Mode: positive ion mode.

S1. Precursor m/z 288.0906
large (>20%): 76.0219 [C2H6NS+] / 97.0650 [C6H9O+ loss of C6H9NO4S] / 122.0272 [C3H8NO2S+ loss of C9H10O3] / 125.0599 [C7H9O2+ loss of C5H9NO3S] / 164.0378 [C5H10NO3S+ loss of C7H8O2] / 200.0741 [C9H14NO2S+ loss of C3H4O3] / 242.0848 [C11H16NO3S+ loss of CH2O2] / 246.0798 [C10H16NO4S+ loss of C2H2O]. small (<20%): 79.0545 [C6H7+] / 84.0446 [C4H6NO+] / 88.0395 [C3H6NO2+] / 118.0323 [C4H8NOS+ loss of C8H10O4] / 126.0632 / 130.0501 [C5H8NO3+ loss of C7H10O2S] / 146.0272 [C5H8NO2S+ loss of C7H10O3] / 155.0527 [C8H11OS+ loss of C4H7NO4] / 182.0636 [C9H12NOS+ loss of C3H6O4] / 201.0777.
Ion C12H18NO5S+, likely [M+H]+ of C12H17NO5S; structure open. Likely class: Carboxylic acids and derivatives. tR 2.1 min.

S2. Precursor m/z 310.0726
large (>20%): 310.0724 [C12H17NNaO5S+ precursor]. small (<20%): 70.0655 [C4H8N+] / 84.0810 [C5H10N+] / 115.0868 / 116.0709 [C5H10NO2+ loss of C7H7NaO3S] / 120.0116 [C3H6NO2S+ loss of C9H11NaO3] / 128.0708 [C6H10NO2+ loss of C6H7NaO3S] / 136.0396 [C7H6NO2+ loss of C5H11NaO3S] / 137.0600 [C8H9O2+ loss of C4H8NNaO3S] / 152.0320 [C5H7NNaO3+ loss of C7H10O2S] / 181.0296 [C7H10NaO2S+ loss of C5H7NO3] / 211.1331 / 222.0563 [C9H13NNaO2S+ loss of C3H4O3] / 223.0403 [C9H12NaO3S+ loss of C3H5NO2] / 228.1057 / 268.0617 [C10H15NNaO4S+ loss of C2H2O] / 274.1111 / 293.1503.
Ion C12H17NNaO5S+, likely [M+Na]+ of C12H17NO5S; structure open. This ion alone may not settle the call. tR 2.1 min.

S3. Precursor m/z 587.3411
large (>20%): 70.0655 [C4H8N+] / 72.0812 [C4H10N+] / 86.0966 [C5H12N+] / 157.0975 [C7H13N2O2+] / 169.1338 [C9H17N2O+] / 197.1287 [C10H17N2O2+] / 316.1871 [C14H26N3O5+]. small (<20%): 116.0708 [C5H10NO2+] / 157.1338 [C8H17N2O+] / 167.0819 [C8H11N2O2+] / 185.0923 [C8H13N2O3+] / 185.1287 [C9H17N2O2+] / 219.1340 [C9H19N2O4+] / 266.1501 [C13H20N3O3+] / 284.1607 [C13H22N3O4+] / 298.1764 [C14H24N3O4+] / 317.1906 / 403.2196 [C17H31N4O7+ loss of C9H16N2O2].
Ion C26H47N6O9+, likely [M+H]+ of C26H46N6O9; structure open. tR 2.2 min.

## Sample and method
Sample origin: Mus musculus
MS platform: Q Exactive
This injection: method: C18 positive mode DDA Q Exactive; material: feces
Project: Maternal Infant Mouse Antibiotics
MassIVE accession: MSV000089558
